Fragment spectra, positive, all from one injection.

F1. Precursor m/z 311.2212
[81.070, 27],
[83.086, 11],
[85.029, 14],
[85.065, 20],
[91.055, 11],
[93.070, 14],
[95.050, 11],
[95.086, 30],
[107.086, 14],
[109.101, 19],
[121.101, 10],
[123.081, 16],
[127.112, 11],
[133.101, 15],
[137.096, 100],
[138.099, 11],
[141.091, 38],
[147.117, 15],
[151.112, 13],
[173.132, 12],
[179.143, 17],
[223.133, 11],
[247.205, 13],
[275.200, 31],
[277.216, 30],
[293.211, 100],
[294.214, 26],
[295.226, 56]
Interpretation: Composition C18H31O4+; not identified further. RT = 4.9 min

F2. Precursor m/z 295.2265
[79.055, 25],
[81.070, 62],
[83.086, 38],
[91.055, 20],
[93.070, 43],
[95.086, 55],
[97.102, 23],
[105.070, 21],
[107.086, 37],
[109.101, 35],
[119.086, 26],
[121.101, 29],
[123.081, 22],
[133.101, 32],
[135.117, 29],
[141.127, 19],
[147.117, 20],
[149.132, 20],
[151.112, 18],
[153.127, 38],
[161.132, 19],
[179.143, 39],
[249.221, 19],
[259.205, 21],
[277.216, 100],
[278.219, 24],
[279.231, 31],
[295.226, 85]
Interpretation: Composition C18H31O3+; not identified further. RT = 4.9 min

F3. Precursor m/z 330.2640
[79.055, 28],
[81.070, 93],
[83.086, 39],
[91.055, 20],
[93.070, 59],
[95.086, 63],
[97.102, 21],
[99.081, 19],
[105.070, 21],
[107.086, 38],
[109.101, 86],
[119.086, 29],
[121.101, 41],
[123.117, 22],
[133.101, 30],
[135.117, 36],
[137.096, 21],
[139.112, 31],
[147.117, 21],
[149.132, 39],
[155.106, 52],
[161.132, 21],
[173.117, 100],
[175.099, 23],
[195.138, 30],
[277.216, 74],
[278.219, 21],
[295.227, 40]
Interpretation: C18H36NO4+; most likely C18H32O4 as [M+NH4]+. No structure assigned. RT = 4.9 min

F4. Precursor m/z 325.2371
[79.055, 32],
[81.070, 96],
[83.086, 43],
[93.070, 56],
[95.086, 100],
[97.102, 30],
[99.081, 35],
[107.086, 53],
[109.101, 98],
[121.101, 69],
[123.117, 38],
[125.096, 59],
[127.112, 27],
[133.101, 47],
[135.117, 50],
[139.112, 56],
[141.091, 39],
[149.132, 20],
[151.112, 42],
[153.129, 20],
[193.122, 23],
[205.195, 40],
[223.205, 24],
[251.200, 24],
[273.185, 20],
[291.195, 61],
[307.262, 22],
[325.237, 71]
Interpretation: Composition C19H33O4+; not identified further. RT = 5.0 min

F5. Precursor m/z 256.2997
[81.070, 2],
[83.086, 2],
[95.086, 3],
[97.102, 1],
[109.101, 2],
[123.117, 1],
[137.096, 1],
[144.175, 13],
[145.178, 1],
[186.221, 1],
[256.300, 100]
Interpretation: Composition C17H38N+; not identified further. Class: Organonitrogen compounds. RT = 5.0 min

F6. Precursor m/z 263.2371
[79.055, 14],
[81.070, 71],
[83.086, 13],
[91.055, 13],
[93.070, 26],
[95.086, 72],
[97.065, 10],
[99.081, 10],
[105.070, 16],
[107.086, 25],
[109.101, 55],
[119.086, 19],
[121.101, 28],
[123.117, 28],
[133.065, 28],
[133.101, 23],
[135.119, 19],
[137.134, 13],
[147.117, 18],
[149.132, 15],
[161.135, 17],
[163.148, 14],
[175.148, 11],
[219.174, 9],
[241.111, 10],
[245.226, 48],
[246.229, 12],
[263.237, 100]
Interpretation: Composition C18H31O+; not identified further. RT = 5.0 min

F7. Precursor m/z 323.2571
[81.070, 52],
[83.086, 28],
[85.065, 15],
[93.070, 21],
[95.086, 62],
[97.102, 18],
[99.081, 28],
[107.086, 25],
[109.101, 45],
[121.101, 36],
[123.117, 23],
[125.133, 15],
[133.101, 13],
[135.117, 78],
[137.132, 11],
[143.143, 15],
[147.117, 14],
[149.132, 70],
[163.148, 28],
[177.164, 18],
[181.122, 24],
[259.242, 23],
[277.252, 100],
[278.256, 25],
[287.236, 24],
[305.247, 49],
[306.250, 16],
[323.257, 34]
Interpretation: C20H35O3+; most likely C20H34O3 as [M+H]+. No structure assigned. Class: Prenol lipids. RT = 5.0 min.
Ranked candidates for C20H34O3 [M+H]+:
  Imbricatolic Acid, C=C1CCC2C(C)(C(=O)O)CCCC2(C)C1CCC(C)CCO, p=0.13
  other, p=0.87

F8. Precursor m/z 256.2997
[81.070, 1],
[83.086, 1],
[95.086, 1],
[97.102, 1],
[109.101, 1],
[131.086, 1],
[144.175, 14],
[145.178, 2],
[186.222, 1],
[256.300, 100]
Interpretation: Composition C17H38N+; not identified further. Class: Organonitrogen compounds. RT = 5.1 min

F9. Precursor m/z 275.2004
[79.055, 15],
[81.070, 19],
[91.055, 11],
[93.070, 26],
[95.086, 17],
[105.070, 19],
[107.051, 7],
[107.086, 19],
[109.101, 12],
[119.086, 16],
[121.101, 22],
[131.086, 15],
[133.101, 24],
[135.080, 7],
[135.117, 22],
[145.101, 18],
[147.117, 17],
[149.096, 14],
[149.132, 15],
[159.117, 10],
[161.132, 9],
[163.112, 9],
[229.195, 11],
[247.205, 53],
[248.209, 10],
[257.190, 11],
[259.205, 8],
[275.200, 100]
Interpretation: Composition C18H27O2+; not identified further. RT = 5.1 min

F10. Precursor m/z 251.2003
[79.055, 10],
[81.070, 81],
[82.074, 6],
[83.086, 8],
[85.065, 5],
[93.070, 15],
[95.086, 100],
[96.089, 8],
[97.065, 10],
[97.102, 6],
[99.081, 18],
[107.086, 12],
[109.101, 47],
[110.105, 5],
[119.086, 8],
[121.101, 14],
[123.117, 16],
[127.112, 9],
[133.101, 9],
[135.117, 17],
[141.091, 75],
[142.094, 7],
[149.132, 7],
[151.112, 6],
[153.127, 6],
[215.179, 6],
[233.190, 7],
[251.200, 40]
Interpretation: Composition C16H27O2+; not identified further. RT = 5.1 min

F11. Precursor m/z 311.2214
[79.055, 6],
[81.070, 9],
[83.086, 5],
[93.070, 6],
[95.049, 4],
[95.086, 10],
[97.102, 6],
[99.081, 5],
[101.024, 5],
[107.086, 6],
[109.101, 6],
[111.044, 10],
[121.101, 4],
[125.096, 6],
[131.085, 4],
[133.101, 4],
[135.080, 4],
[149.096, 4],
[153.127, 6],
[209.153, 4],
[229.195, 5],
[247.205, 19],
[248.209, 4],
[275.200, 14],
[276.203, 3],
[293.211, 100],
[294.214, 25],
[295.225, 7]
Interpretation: Composition C18H31O4+; not identified further. RT = 5.1 min

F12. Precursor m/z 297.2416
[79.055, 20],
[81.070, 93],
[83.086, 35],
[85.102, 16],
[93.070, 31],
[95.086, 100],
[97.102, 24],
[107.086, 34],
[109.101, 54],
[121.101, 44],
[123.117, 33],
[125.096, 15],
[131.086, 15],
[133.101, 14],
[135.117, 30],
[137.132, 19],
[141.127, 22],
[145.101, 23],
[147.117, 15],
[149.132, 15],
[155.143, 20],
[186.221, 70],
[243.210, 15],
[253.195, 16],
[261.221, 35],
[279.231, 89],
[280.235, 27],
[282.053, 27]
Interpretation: Composition C18H33O3+; not identified further. RT = 5.1 min

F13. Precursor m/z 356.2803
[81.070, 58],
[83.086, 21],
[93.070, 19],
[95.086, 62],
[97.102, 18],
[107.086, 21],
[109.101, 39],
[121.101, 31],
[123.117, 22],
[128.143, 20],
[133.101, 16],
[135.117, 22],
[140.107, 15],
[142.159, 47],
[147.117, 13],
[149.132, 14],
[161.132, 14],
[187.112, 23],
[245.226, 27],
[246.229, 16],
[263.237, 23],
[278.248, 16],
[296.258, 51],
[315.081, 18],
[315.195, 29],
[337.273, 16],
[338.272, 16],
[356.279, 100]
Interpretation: Best ion formula, uncertain: C20H38NO4+. RT = 5.1 min

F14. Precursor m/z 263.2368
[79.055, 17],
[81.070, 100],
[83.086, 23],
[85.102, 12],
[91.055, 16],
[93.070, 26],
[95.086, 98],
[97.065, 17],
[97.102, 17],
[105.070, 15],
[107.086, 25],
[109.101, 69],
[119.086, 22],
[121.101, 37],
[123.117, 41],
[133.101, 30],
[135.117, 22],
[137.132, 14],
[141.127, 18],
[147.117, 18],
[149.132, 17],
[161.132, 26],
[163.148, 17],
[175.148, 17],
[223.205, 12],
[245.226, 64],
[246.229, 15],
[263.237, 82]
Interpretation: Composition C18H31O+; not identified further. RT = 5.1 min

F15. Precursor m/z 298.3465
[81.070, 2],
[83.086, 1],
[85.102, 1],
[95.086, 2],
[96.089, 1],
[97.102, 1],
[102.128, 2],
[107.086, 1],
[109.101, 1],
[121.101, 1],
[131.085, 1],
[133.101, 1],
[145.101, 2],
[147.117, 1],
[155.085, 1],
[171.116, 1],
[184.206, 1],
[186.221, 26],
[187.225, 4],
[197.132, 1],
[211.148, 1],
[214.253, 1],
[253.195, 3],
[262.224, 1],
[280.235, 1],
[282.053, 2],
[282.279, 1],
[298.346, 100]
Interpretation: Composition C20H44N+; not identified further. Class: Organonitrogen compounds. RT = 5.1 min

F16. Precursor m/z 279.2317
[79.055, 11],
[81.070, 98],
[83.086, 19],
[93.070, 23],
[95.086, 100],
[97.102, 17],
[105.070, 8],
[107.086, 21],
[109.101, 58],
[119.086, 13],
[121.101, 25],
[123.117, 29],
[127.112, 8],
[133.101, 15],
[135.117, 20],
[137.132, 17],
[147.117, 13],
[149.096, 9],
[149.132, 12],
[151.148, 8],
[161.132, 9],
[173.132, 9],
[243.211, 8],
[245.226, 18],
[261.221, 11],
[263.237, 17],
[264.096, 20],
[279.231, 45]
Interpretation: Composition C18H31O2+; not identified further. RT = 5.1 min

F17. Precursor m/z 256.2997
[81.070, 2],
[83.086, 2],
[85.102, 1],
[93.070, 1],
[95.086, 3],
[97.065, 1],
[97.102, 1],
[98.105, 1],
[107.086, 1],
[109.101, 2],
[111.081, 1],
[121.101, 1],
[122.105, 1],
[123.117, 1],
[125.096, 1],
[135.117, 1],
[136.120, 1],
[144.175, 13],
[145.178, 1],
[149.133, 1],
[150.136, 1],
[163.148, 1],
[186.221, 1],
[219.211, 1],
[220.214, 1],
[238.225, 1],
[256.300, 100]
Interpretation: Composition C17H38N+; not identified further. RT = 5.1 min

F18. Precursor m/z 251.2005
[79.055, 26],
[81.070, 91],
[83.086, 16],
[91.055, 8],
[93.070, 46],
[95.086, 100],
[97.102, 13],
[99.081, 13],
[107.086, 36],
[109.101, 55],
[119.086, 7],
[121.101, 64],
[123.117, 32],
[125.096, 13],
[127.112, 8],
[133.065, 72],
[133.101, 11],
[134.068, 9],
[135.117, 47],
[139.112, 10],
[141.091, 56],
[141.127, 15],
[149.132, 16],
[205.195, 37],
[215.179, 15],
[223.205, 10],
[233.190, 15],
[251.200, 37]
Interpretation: Composition C16H27O2+; not identified further. RT = 5.2 min

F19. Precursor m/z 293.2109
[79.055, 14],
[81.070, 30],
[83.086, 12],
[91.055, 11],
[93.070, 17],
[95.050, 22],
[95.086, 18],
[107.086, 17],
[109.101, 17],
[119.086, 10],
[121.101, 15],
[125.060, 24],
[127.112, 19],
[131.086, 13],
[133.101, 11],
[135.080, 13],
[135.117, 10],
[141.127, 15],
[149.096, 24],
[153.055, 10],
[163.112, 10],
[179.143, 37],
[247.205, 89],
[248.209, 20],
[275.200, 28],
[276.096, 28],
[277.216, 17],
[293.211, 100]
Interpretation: Composition C18H29O3+; not identified further. RT = 5.2 min

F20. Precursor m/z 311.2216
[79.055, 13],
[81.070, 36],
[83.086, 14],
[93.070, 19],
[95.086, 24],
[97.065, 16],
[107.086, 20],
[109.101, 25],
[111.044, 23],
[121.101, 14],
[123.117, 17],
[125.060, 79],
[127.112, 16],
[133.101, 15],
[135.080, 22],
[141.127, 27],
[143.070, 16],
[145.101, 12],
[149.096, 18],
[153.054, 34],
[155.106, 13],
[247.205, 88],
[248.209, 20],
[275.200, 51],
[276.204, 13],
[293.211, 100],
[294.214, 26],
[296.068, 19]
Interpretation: Composition C18H31O4+; not identified further. RT = 5.2 min

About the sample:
Source given for the study: Homo sapiens
Acquired on: Q Exactive
Preparation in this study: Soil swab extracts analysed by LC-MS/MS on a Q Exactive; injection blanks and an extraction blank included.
Health: post rupture
Treatment: corpse decomposition
Material: soil beneath corpse left hip
Setting: pine forest
Time: 14 days since placement
Dataset: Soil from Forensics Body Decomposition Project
